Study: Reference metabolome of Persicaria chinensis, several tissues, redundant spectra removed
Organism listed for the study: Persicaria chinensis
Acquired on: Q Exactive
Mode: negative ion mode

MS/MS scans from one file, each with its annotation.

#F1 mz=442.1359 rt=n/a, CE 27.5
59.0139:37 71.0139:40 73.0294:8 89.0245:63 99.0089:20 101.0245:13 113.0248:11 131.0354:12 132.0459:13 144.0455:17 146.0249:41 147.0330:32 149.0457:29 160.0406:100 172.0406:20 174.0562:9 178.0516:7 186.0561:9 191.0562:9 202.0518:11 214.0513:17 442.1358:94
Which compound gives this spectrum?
C19H24NO11-; most likely C19H25NO11 as [M-H]-. No structure assigned. (p = 0.98).
Assigned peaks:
  442.1358 = precursor
  214.0513 = C12H8NO3-
  202.0518 = C11H8NO3-
  191.0562 = C7H11O6-
  186.0561 = C11H8NO2-
  178.0516 = C9H8NO3-
  174.0562 = C10H8NO2-
  172.0406 = C10H6NO2-
  160.0406 = C9H6NO2-
  149.0457 = C5H9O5-
  147.0330 = C8H5NO2-•
  144.0455 = C9H6NO-
  132.0459 = C8H6NO-
  131.0354 = C5H7O4-
  113.0248 = C5H5O3-
  101.0245 = C4H5O3-
  99.0089 = C4H3O3-
  89.0245 = C3H5O3-
  73.0294 = C3H5O2-
  71.0139 = C3H3O2-
  59.0139 = C2H3O2-

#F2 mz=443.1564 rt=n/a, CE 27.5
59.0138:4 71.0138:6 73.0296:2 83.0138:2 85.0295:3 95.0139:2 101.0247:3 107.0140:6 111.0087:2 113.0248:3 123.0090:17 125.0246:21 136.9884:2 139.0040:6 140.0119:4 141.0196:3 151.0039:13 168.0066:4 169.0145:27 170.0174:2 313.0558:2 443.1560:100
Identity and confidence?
C20H27O11-; most likely C20H28O11 as [M-H]-. No structure assigned. (p = 0.98).
Assigned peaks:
  443.1560 = precursor
  169.0145 = C7H5O5-
  168.0066 = C7H4O5-•
  141.0196 = C6H5O4-
  140.0119 = C6H4O4-•
  125.0246 = C6H5O3-
  113.0248 = C5H5O3-
  111.0087 = C5H3O3-
  101.0247 = C4H5O3-
  95.0139 = C5H3O2-
  85.0295 = C4H5O2-
  83.0138 = C4H3O2-
  73.0296 = C3H5O2-
  71.0138 = C3H3O2-
  59.0138 = C2H3O2-

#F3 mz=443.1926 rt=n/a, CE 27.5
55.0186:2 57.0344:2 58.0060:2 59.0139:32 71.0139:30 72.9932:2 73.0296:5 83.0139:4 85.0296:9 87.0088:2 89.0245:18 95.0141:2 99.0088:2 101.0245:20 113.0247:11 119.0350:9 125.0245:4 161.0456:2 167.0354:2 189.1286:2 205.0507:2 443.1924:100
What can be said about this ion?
C21H31O10-; most likely C21H32O10 as [M-H]-. No structure assigned. Class: Prenol lipids. (p = 0.98).
Assigned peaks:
  443.1924 = precursor
  205.0507 = C11H9O4-
  189.1286 = C13H17O-
  167.0354 = C8H7O4-
  161.0456 = C6H9O5-
  125.0245 = C6H5O3-
  119.0350 = C4H7O4-
  113.0247 = C5H5O3-
  101.0245 = C4H5O3-
  99.0088 = C4H3O3-
  95.0141 = C5H3O2-
  89.0245 = C3H5O3-
  87.0088 = C3H3O3-
  85.0296 = C4H5O2-
  83.0139 = C4H3O2-
  73.0296 = C3H5O2-
  72.9932 = C2HO3-
  71.0139 = C3H3O2-
  59.0139 = C2H3O2-
  57.0344 = C3H5O-
  55.0186 = C3H3O-
Possible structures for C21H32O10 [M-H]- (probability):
  16% dihydrophaseic acid 4-O-glucoside, CC(C=CC1(O)C2(C)COC1(C)CC(OC1OC(CO)C(O)C(O)C1O)C2)=CC(=O)O
  84% none of these

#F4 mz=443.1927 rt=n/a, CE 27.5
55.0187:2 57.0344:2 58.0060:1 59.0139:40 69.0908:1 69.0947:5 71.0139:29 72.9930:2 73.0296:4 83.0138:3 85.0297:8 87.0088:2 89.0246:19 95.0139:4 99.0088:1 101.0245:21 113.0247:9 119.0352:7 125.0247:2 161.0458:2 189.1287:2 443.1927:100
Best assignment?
C21H31O10-; most likely C21H32O10 as [M-H]-. No structure assigned. Class: Prenol lipids. (p = 0.98).
Assigned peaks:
  443.1927 = precursor
  189.1287 = C13H17O-
  161.0458 = C6H9O5-
  125.0247 = C6H5O3-
  119.0352 = C4H7O4-
  113.0247 = C5H5O3-
  101.0245 = C4H5O3-
  95.0139 = C5H3O2-
  89.0246 = C3H5O3-
  87.0088 = C3H3O3-
  85.0297 = C4H5O2-
  83.0138 = C4H3O2-
  73.0296 = C3H5O2-
  72.9930 = C2HO3-
  71.0139 = C3H3O2-
  59.0139 = C2H3O2-
  57.0344 = C3H5O-
  55.0187 = C3H3O-
Possible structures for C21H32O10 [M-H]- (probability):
  16% dihydrophaseic acid 4-O-glucoside, CC(C=CC1(O)C2(C)COC1(C)CC(OC1OC(CO)C(O)C(O)C1O)C2)=CC(=O)O
  84% none of these

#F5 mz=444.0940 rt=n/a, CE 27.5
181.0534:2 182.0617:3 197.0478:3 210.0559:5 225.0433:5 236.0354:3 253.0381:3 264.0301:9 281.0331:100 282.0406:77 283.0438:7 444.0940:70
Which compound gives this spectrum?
C21H18NO10-; most likely C21H19NO10 as [M-H]-. No structure assigned. (p = 0.99).
Assigned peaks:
  444.0940 = precursor
  282.0406 = C15H8NO5- loss of C6H10O5
  210.0559 = C13H8NO2-

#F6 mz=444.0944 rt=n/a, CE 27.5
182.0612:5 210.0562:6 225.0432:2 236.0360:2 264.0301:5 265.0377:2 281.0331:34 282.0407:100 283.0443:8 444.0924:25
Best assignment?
C21H18NO10-; most likely C21H19NO10 as [M-H]-. No structure assigned. (p = 0.99).
Assigned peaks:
  444.0924 = precursor
  282.0407 = C15H8NO5- loss of C6H10O5
  210.0562 = C13H8NO2-
  182.0612 = C12H8NO-

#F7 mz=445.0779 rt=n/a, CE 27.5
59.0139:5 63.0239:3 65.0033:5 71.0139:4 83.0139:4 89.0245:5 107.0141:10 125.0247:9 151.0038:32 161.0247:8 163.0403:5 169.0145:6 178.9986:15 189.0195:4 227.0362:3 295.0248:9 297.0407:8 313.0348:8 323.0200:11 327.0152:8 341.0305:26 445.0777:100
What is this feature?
C21H17O11-; most likely C21H18O11 as [M-H]-. No structure assigned. (p = 1.00).
Assigned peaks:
  445.0777 = precursor
  341.0305 = C17H9O8- loss of C4H8O3
  297.0407 = C16H9O6- loss of C5H8O5
  227.0362 = C13H7O4-
  169.0145 = C7H5O5-
  163.0403 = C9H7O3-
  161.0247 = C9H5O3-
  125.0247 = C6H5O3-
  89.0245 = C3H5O3-
  83.0139 = C4H3O2-
  71.0139 = C3H3O2-
  65.0033 = C4HO-
  63.0239 = C5H3-
  59.0139 = C2H3O2-

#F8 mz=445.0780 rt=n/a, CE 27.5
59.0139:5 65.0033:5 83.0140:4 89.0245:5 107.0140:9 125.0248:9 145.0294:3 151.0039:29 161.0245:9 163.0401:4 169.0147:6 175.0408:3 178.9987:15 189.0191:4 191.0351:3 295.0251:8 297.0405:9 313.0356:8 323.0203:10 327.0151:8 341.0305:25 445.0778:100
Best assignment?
C21H17O11-; most likely C21H18O11 as [M-H]-. No structure assigned. (p = 1.00).
Assigned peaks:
  445.0778 = precursor
  341.0305 = C17H9O8- loss of C4H8O3
  313.0356 = C16H9O7- loss of C5H8O4
  297.0405 = C16H9O6- loss of C5H8O5
  191.0351 = C10H7O4-
  175.0408 = C10H7O3-
  169.0147 = C7H5O5-
  163.0401 = C9H7O3-
  161.0245 = C9H5O3-
  145.0294 = C9H5O2-
  125.0248 = C6H5O3-
  89.0245 = C3H5O3-
  83.0140 = C4H3O2-
  65.0033 = C4HO-
  59.0139 = C2H3O2-

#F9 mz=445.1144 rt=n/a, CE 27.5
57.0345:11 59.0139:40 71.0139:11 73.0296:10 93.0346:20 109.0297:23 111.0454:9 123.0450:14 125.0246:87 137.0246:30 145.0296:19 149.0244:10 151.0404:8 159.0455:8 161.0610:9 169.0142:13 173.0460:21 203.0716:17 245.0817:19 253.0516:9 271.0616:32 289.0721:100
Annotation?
The ion is C22H21O10-. (p = 0.99).
Assigned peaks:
  289.0721 = C15H13O6- loss of C7H8O4
  271.0616 = C15H11O5- loss of C7H10O5
  253.0516 = C15H9O4- loss of C7H12O6
  245.0817 = C14H13O4-
  203.0716 = C12H11O3-
  173.0460 = C7H9O5-
  169.0142 = C7H5O5-
  161.0610 = C10H9O2-
  159.0455 = C10H7O2-
  151.0404 = C8H7O3-
  149.0244 = C8H5O3-
  145.0296 = C9H5O2-
  137.0246 = C7H5O3-
  125.0246 = C6H5O3-
  123.0450 = C7H7O2-
  111.0454 = C6H7O2-
  109.0297 = C6H5O2-
  93.0346 = C6H5O-
  73.0296 = C3H5O2-
  71.0139 = C3H3O2-
  59.0139 = C2H3O2-
  57.0345 = C3H5O-

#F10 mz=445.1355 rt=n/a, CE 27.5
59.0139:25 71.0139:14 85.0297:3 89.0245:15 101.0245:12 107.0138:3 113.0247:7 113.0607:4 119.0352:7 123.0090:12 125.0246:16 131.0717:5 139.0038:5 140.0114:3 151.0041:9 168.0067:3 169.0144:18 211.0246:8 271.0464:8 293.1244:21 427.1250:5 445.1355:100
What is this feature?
C19H25O12-; most likely C19H26O12 as [M-H]-. No structure assigned. (p = 0.99).
Assigned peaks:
  445.1355 = precursor
  427.1250 = C19H23O11- loss of H2O
  293.1244 = C12H21O8- loss of C7H4O4
  271.0464 = C11H11O8- loss of C8H14O4
  211.0246 = C9H7O6-
  169.0144 = C7H5O5-
  168.0067 = C7H4O5-•
  140.0114 = C6H4O4-•
  131.0717 = C6H11O3-
  125.0246 = C6H5O3-
  119.0352 = C4H7O4-
  113.0607 = C6H9O2-
  113.0247 = C5H5O3-
  101.0245 = C4H5O3-
  89.0245 = C3H5O3-
  85.0297 = C4H5O2-
  71.0139 = C3H3O2-
  59.0139 = C2H3O2-

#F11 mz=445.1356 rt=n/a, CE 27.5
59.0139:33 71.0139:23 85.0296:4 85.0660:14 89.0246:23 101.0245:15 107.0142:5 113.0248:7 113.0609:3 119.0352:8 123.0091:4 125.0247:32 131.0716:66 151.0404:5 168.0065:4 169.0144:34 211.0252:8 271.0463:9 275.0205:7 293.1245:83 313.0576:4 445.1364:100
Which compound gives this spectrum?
C19H25O12-; most likely C19H26O12 as [M-H]-. No structure assigned. (p = 0.99).
Assigned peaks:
  445.1364 = precursor
  313.0576 = C13H13O9- loss of C6H12O3
  293.1245 = C12H21O8- loss of C7H4O4
  271.0463 = C11H11O8- loss of C8H14O4
  211.0252 = C9H7O6-
  169.0144 = C7H5O5-
  151.0404 = C8H7O3-
  131.0716 = C6H11O3-
  125.0247 = C6H5O3-
  119.0352 = C4H7O4-
  113.0248 = C5H5O3-
  101.0245 = C4H5O3-
  89.0246 = C3H5O3-
  85.0660 = C5H9O-
  85.0296 = C4H5O2-
  71.0139 = C3H3O2-
  59.0139 = C2H3O2-

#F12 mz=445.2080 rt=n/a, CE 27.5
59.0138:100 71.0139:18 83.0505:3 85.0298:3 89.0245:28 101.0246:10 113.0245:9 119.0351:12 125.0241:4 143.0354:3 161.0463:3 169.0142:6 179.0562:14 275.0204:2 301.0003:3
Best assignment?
C21H33O10-; most likely C21H34O10 as [M-H]-. No structure assigned. Class: Prenol lipids. (p = 0.72).
Assigned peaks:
  179.0562 = C6H11O6-
  169.0142 = C7H5O5-
  125.0241 = C6H5O3-
  119.0351 = C4H7O4-
  113.0245 = C5H5O3-
  101.0246 = C4H5O3-
  89.0245 = C3H5O3-
  71.0139 = C3H3O2-
  59.0138 = C2H3O2-
Possible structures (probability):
  5% CC(C=CC1(O)C(C)(C)CC(OC2OC(CO)C(O)C(O)C2O)CC1(C)O)=CC(=O)O as [M-H]-
  4% CC(=O)C=CC=C1C(C)(C)CC(OC2OC(CO)C(O)C(O)C2O)CC1(C)O as [M+HCOO]-
  3% CC(=CCC(COC1OC(CO)C(O)C(O)C1O)C(C)C(=O)O)CC1CC(C)C(=O)O1 as [M-H]-
  88% none of these
